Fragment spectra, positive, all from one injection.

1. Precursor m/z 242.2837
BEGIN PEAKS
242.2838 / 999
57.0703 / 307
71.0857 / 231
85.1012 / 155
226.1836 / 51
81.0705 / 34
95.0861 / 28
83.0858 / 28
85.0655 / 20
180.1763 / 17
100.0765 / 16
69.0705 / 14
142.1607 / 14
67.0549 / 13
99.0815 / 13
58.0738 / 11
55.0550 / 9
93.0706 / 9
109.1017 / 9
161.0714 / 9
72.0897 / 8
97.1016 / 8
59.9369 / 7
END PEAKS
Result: Composition C16H36N+; not identified further. Class: Organonitrogen compounds. (p = 1.00). Retention time: 5.3 min.
Peak formulas, by exact mass: 57.0703: C4H9+; 69.0705: C5H9+; 71.0857: C5H11+; 83.0858: C6H11+; 85.1012: C6H13+; 242.2838: C16H36N+ (precursor)

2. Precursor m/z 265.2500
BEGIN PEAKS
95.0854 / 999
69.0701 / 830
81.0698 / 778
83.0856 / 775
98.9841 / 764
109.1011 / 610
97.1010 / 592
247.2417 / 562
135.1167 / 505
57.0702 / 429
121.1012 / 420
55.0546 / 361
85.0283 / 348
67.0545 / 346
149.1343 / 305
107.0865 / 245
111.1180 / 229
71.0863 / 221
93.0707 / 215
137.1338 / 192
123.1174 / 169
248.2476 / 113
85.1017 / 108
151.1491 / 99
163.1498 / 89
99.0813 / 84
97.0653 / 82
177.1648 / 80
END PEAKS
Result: Unknown. Retention time: 5.5 min.

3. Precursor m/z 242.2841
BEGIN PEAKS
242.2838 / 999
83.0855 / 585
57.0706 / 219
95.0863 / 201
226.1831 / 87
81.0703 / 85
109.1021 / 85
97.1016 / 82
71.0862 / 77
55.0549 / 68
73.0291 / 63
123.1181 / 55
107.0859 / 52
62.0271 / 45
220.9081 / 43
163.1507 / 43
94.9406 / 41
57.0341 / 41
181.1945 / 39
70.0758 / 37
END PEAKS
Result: Composition C16H36N+; not identified further. (p = 1.00). Retention time: 4.7 min.
Peak formulas, by exact mass: 55.0549: C4H7+; 57.0706: C4H9+; 71.0862: C5H11+; 83.0855: C6H11+; 97.1016: C7H13+; 242.2838: C16H36N+ (precursor)

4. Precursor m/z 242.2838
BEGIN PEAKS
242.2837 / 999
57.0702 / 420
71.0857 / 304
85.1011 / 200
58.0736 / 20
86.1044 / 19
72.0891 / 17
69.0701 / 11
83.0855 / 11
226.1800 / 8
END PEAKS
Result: Composition C16H36N+; not identified further. (p = 1.00). Retention time: 5.1 min.
Peak formulas, by exact mass: 57.0702: C4H9+; 71.0857: C5H11+; 85.1011: C6H13+; 242.2837: C16H36N+ (precursor)

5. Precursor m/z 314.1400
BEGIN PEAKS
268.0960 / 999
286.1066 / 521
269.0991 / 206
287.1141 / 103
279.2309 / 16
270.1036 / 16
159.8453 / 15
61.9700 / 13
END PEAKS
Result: C18H19NO4, seen as [M+H]+; assigned to Coumarin 314, CCOC(=O)c1cc2cc3c4c(c2oc1=O)CCCN4CCC3. Class: Coumarins and derivatives. (p = 0.94). Retention time: 6.4 min.
Peak formulas, by exact mass: 268.0960: C16H14NO3+ (C2H6O lost); 286.1066: C16H16NO4+ (C2H4 lost)
Candidates for C18H19NO4 [M+H]+, with the chance of each: Coumarin 314, CCOC(=O)c1cc2cc3c4c(c2oc1=O)CCCN4CCC3, p=0.94; something else, p=0.06

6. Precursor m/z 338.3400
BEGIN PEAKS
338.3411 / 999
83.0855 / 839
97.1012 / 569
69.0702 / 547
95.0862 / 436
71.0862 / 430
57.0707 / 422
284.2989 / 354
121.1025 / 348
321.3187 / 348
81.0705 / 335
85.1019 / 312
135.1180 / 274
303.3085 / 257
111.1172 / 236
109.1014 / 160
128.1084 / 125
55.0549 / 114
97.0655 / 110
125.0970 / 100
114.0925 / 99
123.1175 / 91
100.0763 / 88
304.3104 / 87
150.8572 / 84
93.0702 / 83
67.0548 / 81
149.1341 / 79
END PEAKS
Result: C22H43NO, seen as [M+H]+: FA 22:1 amide. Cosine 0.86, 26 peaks. Retention time: 6.0 min.
Peak formulas, by exact mass: 55.0549: C4H7+; 57.0707: C4H9+; 67.0548: C5H7+; 69.0702: C5H9+; 71.0862: C5H11+; 81.0705: C6H9+; 83.0855: C6H11+; 85.1019: C6H13+; 93.0702: C7H9+; 95.0862: C7H11+; 97.0655: C6H9O+; 97.1012: C7H13+; 100.0763: C5H10NO+; 109.1014: C8H13+; 111.1172: C8H15+; 114.0925: C6H12NO+; 121.1025: C9H13+; 123.1175: C9H15+; 125.0970: C8H13O+; 135.1180: C10H15+; 338.3411: C22H44NO+ (precursor)

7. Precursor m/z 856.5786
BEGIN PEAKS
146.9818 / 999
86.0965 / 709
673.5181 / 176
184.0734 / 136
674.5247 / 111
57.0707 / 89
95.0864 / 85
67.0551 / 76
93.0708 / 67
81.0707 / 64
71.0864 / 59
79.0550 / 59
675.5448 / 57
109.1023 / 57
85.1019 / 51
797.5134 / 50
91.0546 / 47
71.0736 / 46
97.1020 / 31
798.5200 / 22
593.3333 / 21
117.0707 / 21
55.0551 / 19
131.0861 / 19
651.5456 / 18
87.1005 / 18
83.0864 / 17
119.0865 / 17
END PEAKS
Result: Lipid PC 40:6 (C48H84NO8P, [M+Na]+); chains and positions are not fixed. (p = 0.92). Retention time: 6.4 min.
Peak formulas, by exact mass: 57.0707: C4H9+; 67.0551: C5H7+; 71.0864: C5H11+; 79.0550: C6H7+; 81.0707: C6H9+; 85.1019: C6H13+; 86.0965: C5H12N+; 91.0546: C7H7+; 93.0708: C7H9+; 95.0864: C7H11+; 109.1023: C8H13+; 146.9818: C2H5NaO4P+; 797.5134: C45H75NaO8P+ (C3H9N lost)

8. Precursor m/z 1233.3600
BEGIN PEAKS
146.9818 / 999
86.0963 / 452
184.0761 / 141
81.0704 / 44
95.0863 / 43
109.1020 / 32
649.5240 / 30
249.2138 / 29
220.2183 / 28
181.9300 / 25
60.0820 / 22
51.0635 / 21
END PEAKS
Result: No annotation. Retention time: 6.0 min.

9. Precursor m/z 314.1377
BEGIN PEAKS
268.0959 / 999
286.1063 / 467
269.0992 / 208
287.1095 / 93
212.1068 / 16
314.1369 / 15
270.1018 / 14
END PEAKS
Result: C18H19NO4, seen as [M+H]+; assigned to Coumarin 314, CCOC(=O)c1cc2cc3c4c(c2oc1=O)CCCN4CCC3. (p = 0.94). Retention time: 4.7 min.
Peak formulas, by exact mass: 268.0959: C16H14NO3+ (C2H6O lost); 286.1063: C16H16NO4+ (C2H4 lost); 314.1369: C18H20NO4+ (precursor)
Candidates for C18H19NO4 [M+H]+, with the chance of each: Coumarin 314, CCOC(=O)c1cc2cc3c4c(c2oc1=O)CCCN4CCC3, p=0.94; something else, p=0.06

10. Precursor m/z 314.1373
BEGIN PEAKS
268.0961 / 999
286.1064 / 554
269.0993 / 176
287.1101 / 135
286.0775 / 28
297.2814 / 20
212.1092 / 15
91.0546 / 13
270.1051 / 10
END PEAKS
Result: C18H19NO4, seen as [M+H]+; assigned to Coumarin 314, CCOC(=O)c1cc2cc3c4c(c2oc1=O)CCCN4CCC3. (p = 0.94). Retention time: 5.6 min.
Peak formulas, by exact mass: 268.0961: C16H14NO3+ (C2H6O lost); 286.1064: C16H16NO4+ (C2H4 lost)
Candidates for C18H19NO4 [M+H]+, with the chance of each: Coumarin 314, CCOC(=O)c1cc2cc3c4c(c2oc1=O)CCCN4CCC3, p=0.94; something else, p=0.06

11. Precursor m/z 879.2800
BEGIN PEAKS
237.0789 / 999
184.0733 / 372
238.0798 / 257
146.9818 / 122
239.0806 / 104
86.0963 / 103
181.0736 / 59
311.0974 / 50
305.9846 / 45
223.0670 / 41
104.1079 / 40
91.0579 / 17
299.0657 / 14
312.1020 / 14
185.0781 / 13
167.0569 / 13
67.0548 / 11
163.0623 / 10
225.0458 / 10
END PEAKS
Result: Unassigned. Retention time: 6.1 min.

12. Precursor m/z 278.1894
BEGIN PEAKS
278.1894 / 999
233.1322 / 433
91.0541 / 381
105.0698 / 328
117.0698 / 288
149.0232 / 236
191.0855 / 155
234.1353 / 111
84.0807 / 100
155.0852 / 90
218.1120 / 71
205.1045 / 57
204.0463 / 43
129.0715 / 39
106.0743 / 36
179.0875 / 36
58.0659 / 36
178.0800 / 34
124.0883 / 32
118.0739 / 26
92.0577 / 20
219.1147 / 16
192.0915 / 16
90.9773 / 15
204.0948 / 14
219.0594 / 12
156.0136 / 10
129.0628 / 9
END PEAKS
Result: Composition C20H24N+; not identified further. (p = 1.00). Retention time: 6.3 min.
Peak formulas, by exact mass: 58.0659: C3H8N+; 84.0807: C5H10N+; 91.0541: C7H7+; 105.0698: C8H9+; 117.0698: C9H9+; 155.0852: C12H11+; 191.0855: C15H11+ (C5H13N lost); 233.1322: C18H17+ (C2H7N lost); 278.1894: C20H24N+ (precursor)

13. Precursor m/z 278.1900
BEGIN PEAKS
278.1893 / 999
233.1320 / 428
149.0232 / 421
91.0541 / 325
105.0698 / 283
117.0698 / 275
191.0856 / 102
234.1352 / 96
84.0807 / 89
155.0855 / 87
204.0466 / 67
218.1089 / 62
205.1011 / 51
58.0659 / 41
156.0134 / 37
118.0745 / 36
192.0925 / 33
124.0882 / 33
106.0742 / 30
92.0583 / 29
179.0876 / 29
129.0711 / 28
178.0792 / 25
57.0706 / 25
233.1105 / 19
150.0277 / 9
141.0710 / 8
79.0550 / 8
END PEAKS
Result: Composition C20H24N+; not identified further. (p = 1.00). Retention time: 5.7 min.
Peak formulas, by exact mass: 57.0706: C4H9+; 58.0659: C3H8N+; 84.0807: C5H10N+; 91.0541: C7H7+; 105.0698: C8H9+; 117.0698: C9H9+; 129.0711: C10H9+; 155.0855: C12H11+; 191.0856: C15H11+ (C5H13N lost); 205.1011: C16H13+ (C4H11N lost); 233.1320: C18H17+ (C2H7N lost); 278.1893: C20H24N+ (precursor)

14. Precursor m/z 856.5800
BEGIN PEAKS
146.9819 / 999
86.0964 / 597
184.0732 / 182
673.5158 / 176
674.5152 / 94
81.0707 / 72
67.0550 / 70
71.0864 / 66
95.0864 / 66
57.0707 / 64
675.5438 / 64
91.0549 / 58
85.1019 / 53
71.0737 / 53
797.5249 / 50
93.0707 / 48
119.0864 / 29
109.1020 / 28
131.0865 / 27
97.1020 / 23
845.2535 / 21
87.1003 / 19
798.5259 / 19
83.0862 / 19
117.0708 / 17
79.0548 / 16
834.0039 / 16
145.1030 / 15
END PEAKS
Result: Lipid PC 40:6 (C48H84NO8P, [M+Na]+); chains and positions are not fixed. (p = 0.92). Retention time: 6.2 min.
Peak formulas, by exact mass: 57.0707: C4H9+; 67.0550: C5H7+; 71.0864: C5H11+; 81.0707: C6H9+; 85.1019: C6H13+; 86.0964: C5H12N+; 91.0549: C7H7+; 93.0707: C7H9+; 95.0864: C7H11+; 146.9819: C2H5NaO4P+

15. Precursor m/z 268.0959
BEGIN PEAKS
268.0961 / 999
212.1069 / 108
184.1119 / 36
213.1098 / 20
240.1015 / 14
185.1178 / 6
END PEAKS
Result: Composition C16H14NO3+; not identified further. Class: Coumarins and derivatives. (p = 0.99). Retention time: 4.6 min.
Peak formulas, by exact mass: 184.1119: C13H14N+ (C3O3 lost); 212.1069: C14H14NO+ (C2O2 lost); 240.1015: C15H14NO2+ (CO lost); 268.0961: C16H14NO3+ (precursor)
Candidates for C16H15NO4 [M+H-H2O]+, with the chance of each: Coumarin 343, O=C(O)c1cc2cc3c4c(c2oc1=O)CCCN4CCC3, p=0.30; something else, p=0.70

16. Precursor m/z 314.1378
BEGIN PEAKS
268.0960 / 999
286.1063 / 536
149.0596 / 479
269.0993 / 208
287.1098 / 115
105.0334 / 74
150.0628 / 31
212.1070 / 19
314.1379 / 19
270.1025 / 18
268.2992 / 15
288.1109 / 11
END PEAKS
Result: C18H19NO4, seen as [M+H]+; assigned to Coumarin 314, CCOC(=O)c1cc2cc3c4c(c2oc1=O)CCCN4CCC3. (p = 0.95). Retention time: 4.9 min.
Peak formulas, by exact mass: 105.0334: C7H5O+; 149.0596: C9H9O2+; 268.0960: C16H14NO3+ (C2H6O lost); 286.1063: C16H16NO4+ (C2H4 lost); 314.1379: C18H20NO4+ (precursor)
Candidates for C18H19NO4 [M+H]+, with the chance of each: Coumarin 314, CCOC(=O)c1cc2cc3c4c(c2oc1=O)CCCN4CCC3, p=0.95; something else, p=0.05

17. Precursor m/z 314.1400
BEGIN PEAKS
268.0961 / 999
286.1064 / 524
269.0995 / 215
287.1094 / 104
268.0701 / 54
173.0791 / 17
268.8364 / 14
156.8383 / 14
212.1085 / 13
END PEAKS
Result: C18H19NO4, seen as [M+H]+; assigned to Coumarin 314, CCOC(=O)c1cc2cc3c4c(c2oc1=O)CCCN4CCC3. Class: Coumarins and derivatives. (p = 0.93). Retention time: 6.2 min.
Peak formulas, by exact mass: 268.0961: C16H14NO3+ (C2H6O lost); 286.1064: C16H16NO4+ (C2H4 lost)
Candidates for C18H19NO4 [M+H]+, with the chance of each: Coumarin 314, CCOC(=O)c1cc2cc3c4c(c2oc1=O)CCCN4CCC3, p=0.93; something else, p=0.07

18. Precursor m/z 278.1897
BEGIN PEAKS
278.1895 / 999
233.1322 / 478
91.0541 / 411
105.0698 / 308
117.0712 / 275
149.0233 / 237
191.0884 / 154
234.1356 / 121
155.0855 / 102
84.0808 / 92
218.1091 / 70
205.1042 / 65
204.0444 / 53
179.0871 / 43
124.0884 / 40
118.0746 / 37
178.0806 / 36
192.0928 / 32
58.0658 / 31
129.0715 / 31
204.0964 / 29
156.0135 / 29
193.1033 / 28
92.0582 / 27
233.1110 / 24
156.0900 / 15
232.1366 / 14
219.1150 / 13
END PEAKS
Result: Composition C20H24N+; not identified further. (p = 1.00). Retention time: 6.1 min.
Peak formulas, by exact mass: 58.0658: C3H8N+; 84.0808: C5H10N+; 91.0541: C7H7+; 105.0698: C8H9+; 117.0712: C9H9+; 155.0855: C12H11+; 233.1322: C18H17+ (C2H7N lost); 278.1895: C20H24N+ (precursor)

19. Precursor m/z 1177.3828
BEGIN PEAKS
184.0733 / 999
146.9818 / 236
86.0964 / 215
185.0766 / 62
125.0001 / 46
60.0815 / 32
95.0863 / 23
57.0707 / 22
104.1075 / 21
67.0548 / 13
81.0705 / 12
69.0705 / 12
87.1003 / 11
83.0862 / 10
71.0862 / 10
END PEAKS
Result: No annotation. Retention time: 5.6 min.

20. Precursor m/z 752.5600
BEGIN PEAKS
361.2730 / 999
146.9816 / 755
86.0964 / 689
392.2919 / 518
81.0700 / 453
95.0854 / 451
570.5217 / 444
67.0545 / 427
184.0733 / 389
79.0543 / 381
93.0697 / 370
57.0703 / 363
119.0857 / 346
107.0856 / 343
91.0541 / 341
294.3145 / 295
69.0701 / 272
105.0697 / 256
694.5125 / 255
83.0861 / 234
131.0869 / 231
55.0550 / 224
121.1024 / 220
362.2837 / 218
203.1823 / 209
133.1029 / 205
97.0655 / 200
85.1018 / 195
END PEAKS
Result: Composition C43H79NO7P+; not identified further. (p = 0.97). Retention time: 5.2 min.
Peak formulas, by exact mass: 55.0550: C4H7+; 57.0703: C4H9+; 67.0545: C5H7+; 69.0701: C5H9+; 79.0543: C6H7+; 81.0700: C6H9+; 83.0861: C6H11+; 85.1018: C6H13+; 86.0964: C5H12N+; 91.0541: C7H7+; 93.0697: C7H9+; 95.0854: C7H11+; 97.0655: C6H9O+; 105.0697: C8H9+; 107.0856: C8H11+; 119.0857: C9H11+; 121.1024: C9H13+; 131.0869: C10H11+; 184.0733: C5H15NO4P+; 294.3145: C20H40N+; 361.2730: C23H37O3+; 570.5217: C38H68NO2+; 694.5125: C40H73NO6P+ (C3H6O lost)

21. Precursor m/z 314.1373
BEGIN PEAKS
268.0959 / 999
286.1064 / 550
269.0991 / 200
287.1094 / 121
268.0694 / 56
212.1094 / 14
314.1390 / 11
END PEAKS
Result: [M+H]+ of C18H19NO4: Coumarin 314, CCOC(=O)c1cc2cc3c4c(c2oc1=O)CCCN4CCC3, or an isomer much like it. Class: Coumarins and derivatives. (p = 0.92). Retention time: 5.8 min.
Peak formulas, by exact mass: 268.0959: C16H14NO3+ (C2H6O lost); 286.1064: C16H16NO4+ (C2H4 lost); 314.1390: C18H20NO4+ (precursor)
Candidates for C18H19NO4 [M+H]+, with the chance of each: Coumarin 314, CCOC(=O)c1cc2cc3c4c(c2oc1=O)CCCN4CCC3, p=0.43; something else, p=0.57

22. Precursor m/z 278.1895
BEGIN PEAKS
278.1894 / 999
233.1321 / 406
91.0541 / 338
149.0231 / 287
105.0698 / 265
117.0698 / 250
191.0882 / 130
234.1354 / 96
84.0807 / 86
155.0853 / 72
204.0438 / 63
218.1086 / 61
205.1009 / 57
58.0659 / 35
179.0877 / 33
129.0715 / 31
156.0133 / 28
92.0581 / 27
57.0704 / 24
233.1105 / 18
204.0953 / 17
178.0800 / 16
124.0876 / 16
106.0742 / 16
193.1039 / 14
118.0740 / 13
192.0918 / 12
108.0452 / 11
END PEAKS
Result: Composition C20H24N+; not identified further. (p = 1.00). Retention time: 5.9 min.
Peak formulas, by exact mass: 57.0704: C4H9+; 58.0659: C3H8N+; 84.0807: C5H10N+; 91.0541: C7H7+; 105.0698: C8H9+; 117.0698: C9H9+; 155.0853: C12H11+; 205.1009: C16H13+ (C4H11N lost); 233.1321: C18H17+ (C2H7N lost); 278.1894: C20H24N+ (precursor)

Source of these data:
Mass spectrometer: Q Exactive
Preparation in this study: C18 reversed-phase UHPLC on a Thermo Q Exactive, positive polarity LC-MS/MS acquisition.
Method: C18 RP-UHPLC, positive mode, Q Exactive
Run type: standard
Study: ONR HumanStudy
MassIVE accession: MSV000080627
